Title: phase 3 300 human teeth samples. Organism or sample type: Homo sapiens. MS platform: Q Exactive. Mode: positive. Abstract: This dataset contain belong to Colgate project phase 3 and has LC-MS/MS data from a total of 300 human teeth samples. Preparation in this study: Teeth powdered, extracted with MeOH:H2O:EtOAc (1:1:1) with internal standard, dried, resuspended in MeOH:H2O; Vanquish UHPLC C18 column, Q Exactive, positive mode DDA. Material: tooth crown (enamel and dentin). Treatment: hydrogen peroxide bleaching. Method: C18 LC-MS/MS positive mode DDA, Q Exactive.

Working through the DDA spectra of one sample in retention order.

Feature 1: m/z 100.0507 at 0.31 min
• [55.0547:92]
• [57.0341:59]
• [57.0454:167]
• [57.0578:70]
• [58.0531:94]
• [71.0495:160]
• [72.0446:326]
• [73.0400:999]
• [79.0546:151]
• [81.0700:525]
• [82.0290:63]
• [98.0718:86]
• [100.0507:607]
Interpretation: C3H6N3O+; most likely C3H5N3O as [M+H]+. No structure assigned.
Fragment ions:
57.0454 C2H5N2+ (loss of HNCO)
73.0400 C2H5N2O+ (loss of HCN)
100.0507 C3H6N3O+ (precursor)

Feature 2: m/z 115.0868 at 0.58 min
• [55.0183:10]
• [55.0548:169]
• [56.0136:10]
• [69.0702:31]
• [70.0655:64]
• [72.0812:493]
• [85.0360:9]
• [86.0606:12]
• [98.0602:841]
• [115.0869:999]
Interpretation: The ion is C5H11N2O+.
Fragment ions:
55.0548 C4H7+ (loss of CH4N2O)
70.0655 C4H8N+ (loss of CH3NO)
72.0812 C4H10N+ (loss of HNCO)
98.0602 C5H8NO+ (loss of NH3)
115.0869 C5H11N2O+ (precursor)

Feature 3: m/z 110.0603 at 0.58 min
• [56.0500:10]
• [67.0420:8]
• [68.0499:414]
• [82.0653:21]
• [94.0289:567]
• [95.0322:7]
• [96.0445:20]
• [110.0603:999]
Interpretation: The ion is C6H8NO+.
Fragment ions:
68.0499 C4H6N+ (loss of C2H2O)
94.0289 C5H4NO+ (loss of CH4)
110.0603 C6H8NO+ (precursor)

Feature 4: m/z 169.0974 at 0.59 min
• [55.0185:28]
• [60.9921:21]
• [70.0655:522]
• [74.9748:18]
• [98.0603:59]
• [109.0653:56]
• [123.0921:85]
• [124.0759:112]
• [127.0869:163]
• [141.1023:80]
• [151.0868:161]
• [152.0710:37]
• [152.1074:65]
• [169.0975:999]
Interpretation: The ion is C8H13N2O2+. Class: Carboxylic acids and derivatives.
Fragment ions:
55.0185 C3H3O+
70.0655 C4H8N+ (loss of C4H5NO2)
98.0603 C5H8NO+ (loss of C3H5NO)
109.0653 C7H9O+ (loss of CH4N2O)
124.0759 C7H10NO+ (loss of CH3NO)
127.0869 C6H11N2O+ (loss of C2H2O)
141.1023 C7H13N2O+ (loss of CO)
151.0868 C8H11N2O+ (loss of H2O)
152.0710 C8H10NO2+ (loss of NH3)
169.0975 C8H13N2O2+ (precursor)

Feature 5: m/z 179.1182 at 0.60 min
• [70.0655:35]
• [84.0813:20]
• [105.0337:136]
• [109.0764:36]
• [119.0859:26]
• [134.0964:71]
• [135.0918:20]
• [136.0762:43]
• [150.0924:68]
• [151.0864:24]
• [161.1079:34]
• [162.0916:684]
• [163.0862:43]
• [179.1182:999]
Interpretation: The ion is C10H15N2O+.
Fragment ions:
70.0655 C4H8N+
105.0337 C7H5O+ (loss of C3H10N2)
109.0764 C6H9N2+ (loss of C4H6O)
134.0964 C9H12N+ (loss of CH3NO)
136.0762 C8H10NO+ (loss of C2H5N)
150.0924 C9H12NO+ (loss of CH3N)
161.1079 C10H13N2+ (loss of H2O)
162.0916 C10H12NO+ (loss of NH3)
163.0862 C9H11N2O+ (loss of CH4)
179.1182 C10H15N2O+ (precursor)

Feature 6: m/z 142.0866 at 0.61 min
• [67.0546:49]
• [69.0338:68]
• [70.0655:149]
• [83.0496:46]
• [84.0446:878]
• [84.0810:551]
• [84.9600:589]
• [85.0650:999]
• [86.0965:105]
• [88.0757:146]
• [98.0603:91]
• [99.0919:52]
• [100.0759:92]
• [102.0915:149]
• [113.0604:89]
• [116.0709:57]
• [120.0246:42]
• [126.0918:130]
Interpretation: The ion is C7H12NO2+.
Fragment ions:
67.0546 C5H7+ (loss of C2H5NO2)
69.0338 C4H5O+ (loss of C3H7NO)
70.0655 C4H8N+ (loss of C3H4O2)
83.0496 C5H7O+ (loss of C2H5NO)
84.0446 C4H6NO+ (loss of C3H6O)
84.0810 C5H10N+ (loss of C2H2O2)
85.0650 C5H9O+ (loss of C2H3NO)
86.0965 C5H12N+ (loss of C2O2)
88.0757 C4H10NO+ (loss of C3H2O)
98.0603 C5H8NO+ (loss of C2H4O)
100.0759 C5H10NO+ (loss of C2H2O)
113.0604 C6H9O2+ (loss of CH3N)
116.0709 C5H10NO2+ (loss of C2H2)

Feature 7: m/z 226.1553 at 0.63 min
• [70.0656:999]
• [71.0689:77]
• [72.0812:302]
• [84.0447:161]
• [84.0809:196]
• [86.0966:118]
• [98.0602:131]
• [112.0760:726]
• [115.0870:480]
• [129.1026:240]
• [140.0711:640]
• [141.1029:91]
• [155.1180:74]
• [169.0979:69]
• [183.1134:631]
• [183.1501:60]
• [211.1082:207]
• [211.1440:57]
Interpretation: Ion formula probably C11H20N3O2+.
Fragment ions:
70.0656 C4H8N+
72.0812 C4H10N+
84.0447 C4H6NO+
84.0809 C5H10N+
86.0966 C5H12N+
98.0602 C5H8NO+
112.0760 C6H10NO+
115.0870 C5H11N2O+
129.1026 C6H13N2O+ (loss of C5H7NO)
140.0711 C7H10NO2+ (loss of C4H10N2)
141.1029 C7H13N2O+ (loss of C4H7NO)
155.1180 C8H15N2O+ (loss of C3H5NO)
169.0979 C8H13N2O2+ (loss of C3H7N)
183.1134 C9H15N2O2+ (loss of C2H5N)
183.1501 C10H19N2O+ (loss of HNCO)

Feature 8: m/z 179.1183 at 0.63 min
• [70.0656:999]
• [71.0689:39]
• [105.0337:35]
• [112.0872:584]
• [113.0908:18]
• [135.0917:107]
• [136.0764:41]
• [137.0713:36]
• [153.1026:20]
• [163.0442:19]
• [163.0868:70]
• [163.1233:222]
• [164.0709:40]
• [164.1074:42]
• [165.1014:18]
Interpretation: The ion is C10H15N2O+.
Fragment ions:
70.0656 C4H8N+
135.0917 C8H11N2+ (loss of C2H4O)
136.0764 C8H10NO+ (loss of C2H5N)
163.0868 C9H11N2O+ (loss of CH4)

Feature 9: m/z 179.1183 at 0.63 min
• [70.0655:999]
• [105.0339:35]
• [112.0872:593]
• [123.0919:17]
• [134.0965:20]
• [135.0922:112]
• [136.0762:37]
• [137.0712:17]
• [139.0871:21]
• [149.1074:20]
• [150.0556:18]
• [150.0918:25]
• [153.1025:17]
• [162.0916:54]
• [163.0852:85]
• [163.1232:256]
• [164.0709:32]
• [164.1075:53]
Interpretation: The ion is C10H15N2O+.
Fragment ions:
70.0655 C4H8N+
135.0922 C8H11N2+ (loss of C2H4O)
162.0916 C10H12NO+ (loss of NH3)

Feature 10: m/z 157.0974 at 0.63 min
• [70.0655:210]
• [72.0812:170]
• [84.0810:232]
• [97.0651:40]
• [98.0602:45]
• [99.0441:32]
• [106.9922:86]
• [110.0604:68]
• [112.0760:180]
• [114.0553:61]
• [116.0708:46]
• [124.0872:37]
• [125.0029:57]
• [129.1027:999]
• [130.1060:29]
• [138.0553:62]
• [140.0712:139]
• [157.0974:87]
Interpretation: The ion is C7H13N2O2+.
Fragment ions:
70.0655 C4H8N+ (loss of C3H5NO2)
72.0812 C4H10N+ (loss of C3H3NO2)
84.0810 C5H10N+ (loss of C2H3NO2)
97.0651 C6H9O+ (loss of CH4N2O)
98.0602 C5H8NO+ (loss of C2H5NO)
110.0604 C6H8NO+ (loss of CH5NO)
112.0760 C6H10NO+ (loss of CH3NO)
114.0553 C5H8NO2+ (loss of C2H5N)
116.0708 C5H10NO2+ (loss of C2H3N)
129.1027 C6H13N2O+ (loss of CO)
140.0712 C7H10NO2+ (loss of NH3)
157.0974 C7H13N2O2+ (precursor)

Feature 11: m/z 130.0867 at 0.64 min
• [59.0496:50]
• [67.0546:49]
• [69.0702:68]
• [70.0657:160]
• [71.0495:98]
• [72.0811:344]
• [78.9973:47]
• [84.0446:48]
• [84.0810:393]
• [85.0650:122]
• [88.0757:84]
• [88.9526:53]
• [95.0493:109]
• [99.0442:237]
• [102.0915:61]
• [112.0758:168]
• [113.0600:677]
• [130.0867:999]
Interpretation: C6H12NO2+; most likely C6H11NO2 as [M+H]+. No structure assigned.
Fragment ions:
59.0496 C3H7O+ (loss of C3H5NO)
67.0546 C5H7+ (loss of CH5NO2)
69.0702 C5H9+ (loss of CH3NO2)
70.0657 C4H8N+ (loss of C2H4O2)
71.0495 C4H7O+ (loss of C2H5NO)
72.0811 C4H10N+ (loss of C2H2O2)
84.0446 C4H6NO+ (loss of C2H6O)
84.0810 C5H10N+ (loss of CH2O2)
85.0650 C5H9O+ (loss of CH3NO)
88.0757 C4H10NO+ (loss of C2H2O)
95.0493 C6H7O+ (loss of H2O + NH3)
99.0442 C5H7O2+ (loss of CH5N)
102.0915 C5H12NO+ (loss of CO)
112.0758 C6H10NO+ (loss of H2O)
113.0600 C6H9O2+ (loss of NH3)
130.0867 C6H12NO2+ (precursor)

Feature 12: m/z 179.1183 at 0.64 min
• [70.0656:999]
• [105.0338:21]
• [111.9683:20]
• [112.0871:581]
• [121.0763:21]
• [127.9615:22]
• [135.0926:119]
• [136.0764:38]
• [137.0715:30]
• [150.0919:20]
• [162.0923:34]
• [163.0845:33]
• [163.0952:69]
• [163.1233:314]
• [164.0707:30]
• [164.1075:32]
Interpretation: The ion is C10H15N2O+.
Fragment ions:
70.0656 C4H8N+
135.0926 C8H11N2+ (loss of C2H4O)

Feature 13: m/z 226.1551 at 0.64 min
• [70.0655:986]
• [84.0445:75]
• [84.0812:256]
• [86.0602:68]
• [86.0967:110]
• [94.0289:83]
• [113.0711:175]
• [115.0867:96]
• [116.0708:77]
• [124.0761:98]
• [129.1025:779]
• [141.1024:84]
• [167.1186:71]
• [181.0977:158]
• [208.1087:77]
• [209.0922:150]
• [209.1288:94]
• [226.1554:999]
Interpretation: The ion is C11H20N3O2+.
Fragment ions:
70.0655 C4H8N+
84.0445 C4H6NO+
84.0812 C5H10N+
86.0602 C4H8NO+
86.0967 C5H12N+
94.0289 C5H4NO+
113.0711 C5H9N2O+
115.0867 C5H11N2O+
116.0708 C5H10NO2+
124.0761 C7H10NO+
129.1025 C6H13N2O+ (loss of C5H7NO)
141.1024 C7H13N2O+ (loss of C4H7NO)
167.1186 C9H15N2O+ (loss of C2H5NO)
181.0977 C9H13N2O2+ (loss of C2H7N)
209.1288 C11H17N2O2+ (loss of NH3)
226.1554 C11H20N3O2+ (precursor)

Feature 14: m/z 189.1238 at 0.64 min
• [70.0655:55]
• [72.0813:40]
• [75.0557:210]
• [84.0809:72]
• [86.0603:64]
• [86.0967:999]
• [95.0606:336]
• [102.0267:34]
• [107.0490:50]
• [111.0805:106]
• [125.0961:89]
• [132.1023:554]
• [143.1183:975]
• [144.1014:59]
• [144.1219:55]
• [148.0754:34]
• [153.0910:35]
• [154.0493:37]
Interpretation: C8H17N2O3+; most likely C8H16N2O3 as [M+H]+. No structure assigned. Class: Carboxylic acids and derivatives.
Chance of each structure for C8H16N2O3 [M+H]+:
Gly-Ile, CCC(C)C(NC(=O)CN)C(=O)O, p=0.15
Gly-Leu, CC(C)CC(NC(=O)CN)C(=O)O, p=0.12
other, p=0.73
Fragment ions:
70.0655 C4H8N+
72.0813 C4H10N+
75.0557 C2H7N2O+
84.0809 C5H10N+
86.0603 C4H8NO+
86.0967 C5H12N+
95.0606 C5H7N2+ (loss of C3H10O3)
107.0490 C7H7O+ (loss of CH10N2O2)
111.0805 C7H11O+ (loss of CH6N2O2)
132.1023 C6H14NO2+ (loss of C2H3NO)
143.1183 C7H15N2O+ (loss of CH2O2)
144.1014 C7H14NO2+ (loss of CH3NO)

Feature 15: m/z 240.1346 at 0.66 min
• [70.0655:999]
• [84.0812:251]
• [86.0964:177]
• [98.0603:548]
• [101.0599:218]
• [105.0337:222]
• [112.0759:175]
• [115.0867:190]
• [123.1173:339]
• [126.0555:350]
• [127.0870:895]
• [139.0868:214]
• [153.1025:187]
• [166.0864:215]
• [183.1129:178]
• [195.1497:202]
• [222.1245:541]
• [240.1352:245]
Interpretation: The ion is C11H18N3O3+. Class: Carboxylic acids and derivatives.
Fragment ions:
70.0655 C4H8N+
84.0812 C5H10N+
86.0964 C5H12N+
98.0603 C5H8NO+
101.0599 C5H9O2+
105.0337 C7H5O+
112.0759 C6H10NO+
115.0867 C5H11N2O+
123.1173 C9H15+
126.0555 C6H8NO2+
127.0870 C6H11N2O+
139.0868 C7H11N2O+
153.1025 C8H13N2O+ (loss of C3H5NO2)
166.0864 C9H12NO2+ (loss of C2H6N2O)
183.1129 C9H15N2O2+ (loss of C2H3NO)
222.1245 C11H16N3O2+ (loss of H2O)
240.1352 C11H18N3O3+ (precursor)

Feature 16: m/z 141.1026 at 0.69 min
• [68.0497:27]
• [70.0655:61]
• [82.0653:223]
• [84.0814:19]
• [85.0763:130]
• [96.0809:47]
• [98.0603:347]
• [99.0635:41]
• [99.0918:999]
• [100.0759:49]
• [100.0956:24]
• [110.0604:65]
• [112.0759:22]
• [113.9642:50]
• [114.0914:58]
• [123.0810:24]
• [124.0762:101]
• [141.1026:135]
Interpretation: The ion is C7H13N2O+.
Fragment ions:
70.0655 C4H8N+ (loss of C3H5NO)
82.0653 C5H8N+ (loss of C2H5NO)
85.0763 C4H9N2+ (loss of C3H4O)
96.0809 C6H10N+ (loss of CH3NO)
98.0603 C5H8NO+ (loss of C2H5N)
99.0918 C5H11N2+ (loss of C2H2O)
100.0759 C5H10NO+ (loss of C2H3N)
110.0604 C6H8NO+ (loss of CH5N)
114.0914 C6H12NO+ (loss of HCN)
124.0762 C7H10NO+ (loss of NH3)
141.1026 C7H13N2O+ (precursor)

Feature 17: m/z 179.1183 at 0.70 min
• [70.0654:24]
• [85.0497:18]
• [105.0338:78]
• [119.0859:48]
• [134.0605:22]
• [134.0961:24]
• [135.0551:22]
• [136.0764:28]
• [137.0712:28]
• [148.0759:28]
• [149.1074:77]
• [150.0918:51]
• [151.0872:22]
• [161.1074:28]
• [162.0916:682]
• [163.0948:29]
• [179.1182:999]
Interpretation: The ion is C10H15N2O+.
Fragment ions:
105.0338 C7H5O+ (loss of C3H10N2)
119.0859 C9H11+ (loss of CH4N2O)
136.0764 C8H10NO+ (loss of C2H5N)
137.0712 C7H9N2O+ (loss of C3H6)
148.0759 C9H10NO+ (loss of CH5N)
149.1074 C9H13N2+ (loss of CH2O)
150.0918 C9H12NO+ (loss of CH3N)
161.1074 C10H13N2+ (loss of H2O)
162.0916 C10H12NO+ (loss of NH3)
179.1182 C10H15N2O+ (precursor)

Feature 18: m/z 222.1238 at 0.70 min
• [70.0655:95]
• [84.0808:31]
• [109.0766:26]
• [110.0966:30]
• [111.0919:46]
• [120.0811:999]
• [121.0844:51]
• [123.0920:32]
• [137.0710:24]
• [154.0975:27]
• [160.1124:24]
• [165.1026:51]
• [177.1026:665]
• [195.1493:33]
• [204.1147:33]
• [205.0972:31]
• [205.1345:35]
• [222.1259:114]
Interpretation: The ion is C11H16N3O2+. Class: Carboxylic acids and derivatives.
Fragment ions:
70.0655 C4H8N+
111.0919 C6H11N2+
120.0811 C8H10N+
165.1026 C9H13N2O+ (loss of C2H3NO)
177.1026 C10H13N2O+ (loss of CH3NO)
222.1259 C11H16N3O2+ (precursor)

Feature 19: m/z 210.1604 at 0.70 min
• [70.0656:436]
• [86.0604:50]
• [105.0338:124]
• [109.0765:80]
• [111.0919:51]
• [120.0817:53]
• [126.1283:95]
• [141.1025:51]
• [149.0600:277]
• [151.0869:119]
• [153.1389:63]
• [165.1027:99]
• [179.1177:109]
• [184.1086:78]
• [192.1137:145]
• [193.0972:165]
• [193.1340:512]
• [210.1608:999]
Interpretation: The ion is C11H20N3O+.
Fragment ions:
70.0656 C4H8N+
86.0604 C4H8NO+
105.0338 C7H5O+
109.0765 C6H9N2+
111.0919 C6H11N2+ (loss of C5H9NO)
120.0817 C8H10N+ (loss of C3H10N2O)
126.1283 C8H16N+ (loss of C3H4N2O)
141.1025 C7H13N2O+ (loss of C4H7N)
151.0869 C8H11N2O+ (loss of C3H9N)
153.1389 C9H17N2+ (loss of C2H3NO)
165.1027 C9H13N2O+ (loss of C2H7N)
179.1177 C10H15N2O+ (loss of CH5N)
193.1340 C11H17N2O+ (loss of NH3)
210.1608 C11H20N3O+ (precursor)

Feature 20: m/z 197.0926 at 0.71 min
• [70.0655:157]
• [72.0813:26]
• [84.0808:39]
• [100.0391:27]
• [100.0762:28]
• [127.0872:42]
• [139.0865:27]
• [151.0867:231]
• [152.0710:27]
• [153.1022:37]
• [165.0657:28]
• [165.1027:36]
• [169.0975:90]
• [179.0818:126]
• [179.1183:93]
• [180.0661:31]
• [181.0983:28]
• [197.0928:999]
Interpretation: The ion is C9H13N2O3+.
Fragment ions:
70.0655 C4H8N+
72.0813 C4H10N+
84.0808 C5H10N+
100.0391 C4H6NO2+ (loss of C5H7NO)
100.0762 C5H10NO+ (loss of C4H3NO2)
127.0872 C6H11N2O+ (loss of C3H2O2)
139.0865 C7H11N2O+ (loss of C2H2O2)
151.0867 C8H11N2O+ (loss of CH2O2)
152.0710 C8H10NO2+ (loss of CH3NO)
153.1022 C8H13N2O+ (loss of CO2)
165.0657 C8H9N2O2+ (loss of CH4O)
169.0975 C8H13N2O2+ (loss of CO)
179.0818 C9H11N2O2+ (loss of H2O)
180.0661 C9H10NO3+ (loss of NH3)
197.0928 C9H13N2O3+ (precursor)

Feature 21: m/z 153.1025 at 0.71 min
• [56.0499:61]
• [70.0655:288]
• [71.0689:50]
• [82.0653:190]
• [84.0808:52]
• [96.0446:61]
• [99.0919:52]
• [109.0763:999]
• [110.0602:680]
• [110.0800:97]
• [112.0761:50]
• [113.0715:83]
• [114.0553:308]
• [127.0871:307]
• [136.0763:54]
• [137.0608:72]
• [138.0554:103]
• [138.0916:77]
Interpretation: The ion is C8H13N2O+.
Fragment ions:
56.0499 C3H6N+ (loss of C5H7NO)
70.0655 C4H8N+ (loss of C4H5NO)
82.0653 C5H8N+ (loss of C3H5NO)
84.0808 C5H10N+ (loss of C3H3NO)
96.0446 C5H6NO+ (loss of C3H7N)
99.0919 C5H11N2+ (loss of C3H2O)
109.0763 C6H9N2+ (loss of C2H4O)
110.0602 C6H8NO+ (loss of C2H5N)
112.0761 C6H10NO+ (loss of C2H3N)
113.0715 C5H9N2O+ (loss of C3H4)
127.0871 C6H11N2O+ (loss of C2H2)
136.0763 C8H10NO+ (loss of NH3)

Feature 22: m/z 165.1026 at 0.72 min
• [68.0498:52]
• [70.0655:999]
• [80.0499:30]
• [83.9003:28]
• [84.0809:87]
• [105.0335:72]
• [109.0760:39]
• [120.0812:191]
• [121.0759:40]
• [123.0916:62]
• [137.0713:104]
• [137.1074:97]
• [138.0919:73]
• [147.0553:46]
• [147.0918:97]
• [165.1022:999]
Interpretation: The ion is C9H13N2O+.
Fragment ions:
68.0498 C4H6N+ (loss of C5H7NO)
70.0655 C4H8N+ (loss of C5H5NO)
84.0809 C5H10N+ (loss of C4H3NO)
105.0335 C7H5O+ (loss of C2H8N2)
120.0812 C8H10N+ (loss of CH3NO)
137.0713 C7H9N2O+ (loss of C2H4)
137.1074 C8H13N2+ (loss of CO)
138.0919 C8H12NO+ (loss of HCN)
147.0918 C9H11N2+ (loss of H2O)
165.1022 C9H13N2O+ (precursor)

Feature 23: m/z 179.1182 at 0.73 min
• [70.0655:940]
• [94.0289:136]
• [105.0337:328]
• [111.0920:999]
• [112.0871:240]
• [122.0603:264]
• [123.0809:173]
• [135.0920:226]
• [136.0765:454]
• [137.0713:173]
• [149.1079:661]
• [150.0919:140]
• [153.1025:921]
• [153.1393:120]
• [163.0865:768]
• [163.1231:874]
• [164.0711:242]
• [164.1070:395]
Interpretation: The ion is C10H15N2O+.
Fragment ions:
70.0655 C4H8N+
94.0289 C5H4NO+ (loss of C5H11N)
105.0337 C7H5O+ (loss of C3H10N2)
111.0920 C6H11N2+ (loss of C4H4O)
122.0603 C7H8NO+ (loss of C3H7N)
135.0920 C8H11N2+ (loss of C2H4O)
136.0765 C8H10NO+ (loss of C2H5N)
137.0713 C7H9N2O+ (loss of C3H6)
149.1079 C9H13N2+ (loss of CH2O)
150.0919 C9H12NO+ (loss of CH3N)
153.1025 C8H13N2O+ (loss of C2H2)
163.0865 C9H11N2O+ (loss of CH4)

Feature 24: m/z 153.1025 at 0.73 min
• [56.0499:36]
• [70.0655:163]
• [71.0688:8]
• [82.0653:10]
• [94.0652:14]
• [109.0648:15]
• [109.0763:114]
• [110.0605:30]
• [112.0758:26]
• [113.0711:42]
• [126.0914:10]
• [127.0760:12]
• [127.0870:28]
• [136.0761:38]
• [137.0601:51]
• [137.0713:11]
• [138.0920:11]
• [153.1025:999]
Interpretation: The ion is C8H13N2O+.
Fragment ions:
56.0499 C3H6N+ (loss of C5H7NO)
70.0655 C4H8N+ (loss of C4H5NO)
82.0653 C5H8N+ (loss of C3H5NO)
94.0652 C6H8N+ (loss of C2H5NO)
109.0648 C7H9O+ (loss of CH4N2)
109.0763 C6H9N2+ (loss of C2H4O)
110.0605 C6H8NO+ (loss of C2H5N)
112.0758 C6H10NO+ (loss of C2H3N)
113.0711 C5H9N2O+ (loss of C3H4)
126.0914 C7H12NO+ (loss of HCN)
127.0870 C6H11N2O+ (loss of C2H2)
136.0761 C8H10NO+ (loss of NH3)
137.0713 C7H9N2O+ (loss of CH4)
153.1025 C8H13N2O+ (precursor)

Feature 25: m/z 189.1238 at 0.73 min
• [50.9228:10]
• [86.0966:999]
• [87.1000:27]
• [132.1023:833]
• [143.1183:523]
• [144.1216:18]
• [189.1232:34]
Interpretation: C8H17N2O3+; most likely C8H16N2O3 as [M+H]+. No structure assigned. Class: Carboxylic acids and derivatives.
Chance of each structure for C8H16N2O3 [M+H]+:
Gly-Ile, CCC(C)C(NC(=O)CN)C(=O)O, p=0.16
Gly-Leu, CC(C)CC(NC(=O)CN)C(=O)O, p=0.12
other, p=0.72
Fragment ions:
86.0966 C5H12N+
132.1023 C6H14NO2+ (loss of C2H3NO)
143.1183 C7H15N2O+ (loss of CH2O2)
189.1232 C8H17N2O3+ (precursor)

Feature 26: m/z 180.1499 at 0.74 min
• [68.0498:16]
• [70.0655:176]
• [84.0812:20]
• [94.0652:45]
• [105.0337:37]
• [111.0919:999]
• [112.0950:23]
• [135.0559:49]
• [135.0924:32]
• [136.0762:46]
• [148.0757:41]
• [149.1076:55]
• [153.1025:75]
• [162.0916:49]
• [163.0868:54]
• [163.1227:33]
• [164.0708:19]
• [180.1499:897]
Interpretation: The ion is C10H18N3+.
Fragment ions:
70.0655 C4H8N+
94.0652 C6H8N+ (loss of C4H10N2)
111.0919 C6H11N2+ (loss of C4H7N)
149.1076 C9H13N2+ (loss of CH5N)
180.1499 C10H18N3+ (precursor)

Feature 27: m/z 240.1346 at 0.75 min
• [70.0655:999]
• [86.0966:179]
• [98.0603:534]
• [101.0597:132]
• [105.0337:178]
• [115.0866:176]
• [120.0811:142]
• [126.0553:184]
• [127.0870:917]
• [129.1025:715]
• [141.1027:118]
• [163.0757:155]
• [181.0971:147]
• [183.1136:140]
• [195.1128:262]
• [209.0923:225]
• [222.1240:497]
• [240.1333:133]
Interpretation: C11H18N3O3+; most likely C11H17N3O3 as [M+H]+. No structure assigned. Class: Carboxylic acids and derivatives.
Fragment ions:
70.0655 C4H8N+
86.0966 C5H12N+
98.0603 C5H8NO+
101.0597 C5H9O2+
105.0337 C7H5O+
115.0866 C5H11N2O+
120.0811 C8H10N+
126.0553 C6H8NO2+
127.0870 C6H11N2O+
129.1025 C6H13N2O+
141.1027 C7H13N2O+ (loss of C4H5NO2)
163.0757 C10H11O2+ (loss of CH7N3O)
181.0971 C9H13N2O2+ (loss of C2H5NO)
183.1136 C9H15N2O2+ (loss of C2H3NO)
195.1128 C10H15N2O2+ (loss of CH3NO)
209.0923 C10H13N2O3+ (loss of CH5N)
222.1240 C11H16N3O2+ (loss of H2O)
240.1333 C11H18N3O3+ (precursor)

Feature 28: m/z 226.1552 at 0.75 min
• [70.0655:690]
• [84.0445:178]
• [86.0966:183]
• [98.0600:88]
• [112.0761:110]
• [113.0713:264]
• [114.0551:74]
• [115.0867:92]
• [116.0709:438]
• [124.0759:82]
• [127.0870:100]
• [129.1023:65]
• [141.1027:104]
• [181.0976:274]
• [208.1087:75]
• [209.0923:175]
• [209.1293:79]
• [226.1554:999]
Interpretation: The ion is C11H20N3O2+.
Fragment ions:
70.0655 C4H8N+
84.0445 C4H6NO+
86.0966 C5H12N+
98.0600 C5H8NO+
112.0761 C6H10NO+
113.0713 C5H9N2O+
114.0551 C5H8NO2+
115.0867 C5H11N2O+
116.0709 C5H10NO2+
124.0759 C7H10NO+
127.0870 C6H11N2O+ (loss of C5H9NO)
129.1023 C6H13N2O+ (loss of C5H7NO)
141.1027 C7H13N2O+ (loss of C4H7NO)
181.0976 C9H13N2O2+ (loss of C2H7N)
209.1293 C11H17N2O2+ (loss of NH3)
226.1554 C11H20N3O2+ (precursor)

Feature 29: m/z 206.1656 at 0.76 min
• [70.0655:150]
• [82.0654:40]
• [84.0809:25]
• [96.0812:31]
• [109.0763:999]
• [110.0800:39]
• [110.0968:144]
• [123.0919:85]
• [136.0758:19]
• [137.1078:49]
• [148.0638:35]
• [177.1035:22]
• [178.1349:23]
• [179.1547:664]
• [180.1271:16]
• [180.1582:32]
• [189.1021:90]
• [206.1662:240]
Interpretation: The ion is C12H20N3+.
Fragment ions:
70.0655 C4H8N+
109.0763 C6H9N2+ (loss of C6H11N)
110.0968 C7H12N+ (loss of C5H8N2)
137.1078 C8H13N2+ (loss of C4H7N)
179.1547 C11H19N2+ (loss of HCN)
206.1662 C12H20N3+ (precursor)
